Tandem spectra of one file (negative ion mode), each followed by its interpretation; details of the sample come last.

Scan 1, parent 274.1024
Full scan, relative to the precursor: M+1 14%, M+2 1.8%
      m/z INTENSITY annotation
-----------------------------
 101.0547       111
 101.0713       124 C4H9N2O-
 109.0392       150 C5H5N2O-
 110.0330        70
 127.0496       435 C5H7N2O2-
 128.0341       701 C5H6NO3-
 135.0575        45
 145.0605       999 C5H9N2O3-
 146.0591        86 C9H8NO-
 151.0858        57 C8H11N2O-
 168.1079        81
 169.0918        45
 193.0058        93
 194.0945        76
 194.9845        44
 238.0369        44
 238.0858       100
 256.0568        52
Composition C10H16N3O6-; not identified further. Class: Carboxylic acids and derivatives. Confidence 1.00. It comes off at 256 s. Energy setting: 19.

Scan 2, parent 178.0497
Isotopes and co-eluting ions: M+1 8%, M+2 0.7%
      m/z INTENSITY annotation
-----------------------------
 108.9911       209
 134.0598       999 C8H8NO- loss of CO2
 135.1018       120
 160.0423       174
Composition C9H8NO3-; not identified further. Confidence 1.00. It comes off at 864 s. Energy setting: 12.

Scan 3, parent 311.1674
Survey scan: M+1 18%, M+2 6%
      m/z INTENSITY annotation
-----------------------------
 114.9339        19
 120.0512        21
 133.0116        32  C8H5S-
 170.0027        22
 172.0016        23
 183.0104       448 C8H7O3S-
 184.0152       170
 186.0171        24
 198.0102        27
 225.0461        18
 228.0584        25
 239.0742        23 C12H15O3S- loss of C5H12
 249.2227        23
 276.8636        34
 278.8531        57
 293.1680        22
 299.9461        18
 311.1662       999 precursor
Likely formula C17H28O3S ([M-H]-, ion C17H27O3S-). Class: Benzene and substituted derivatives. Confidence 0.91. It comes off at 937 s. Energy setting: 22.
Structure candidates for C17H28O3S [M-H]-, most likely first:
- 4-undecylbenzenesulfonic acid, CCCCCCCCCCCc1ccc(S(=O)(=O)O)cc1, p=37%
- 4-undecan-3-ylbenzenesulfonic acid, CCCCCCCCC(CC)c1ccc(S(=O)(=O)O)cc1, p=5%
- something else, p=58%

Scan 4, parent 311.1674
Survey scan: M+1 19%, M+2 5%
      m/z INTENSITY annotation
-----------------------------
 119.0497        79  C8H7O-
 183.0107       576 C8H7O3S-
 184.0134        97
 185.0045        41
 197.0240        27
 197.9975        26
 198.0350        22
 216.0321        25
 222.9811        26
 248.2041        34
 249.2210        35
 250.2321        27
 258.8843        49
 274.8823        52
 276.8718        47
 278.8563        38
 296.8656        36
 311.1669       999 precursor
Likely formula C17H28O3S ([M-H]-, ion C17H27O3S-). Class: Benzene and substituted derivatives. Confidence 0.97. It comes off at 961 s. Energy setting: 22.
Structure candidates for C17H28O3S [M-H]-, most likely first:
- 4-undecylbenzenesulfonic acid, CCCCCCCCCCCc1ccc(S(=O)(=O)O)cc1, p=20%
- 4-undecan-3-ylbenzenesulfonic acid, CCCCCCCCC(CC)c1ccc(S(=O)(=O)O)cc1, p=4%
- something else, p=76%

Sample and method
Organism or sample type: Homo sapiens
Instrument: Agilent 6550 QTOF
Material: follicular fluid
Method: HILIC negative mode
Sample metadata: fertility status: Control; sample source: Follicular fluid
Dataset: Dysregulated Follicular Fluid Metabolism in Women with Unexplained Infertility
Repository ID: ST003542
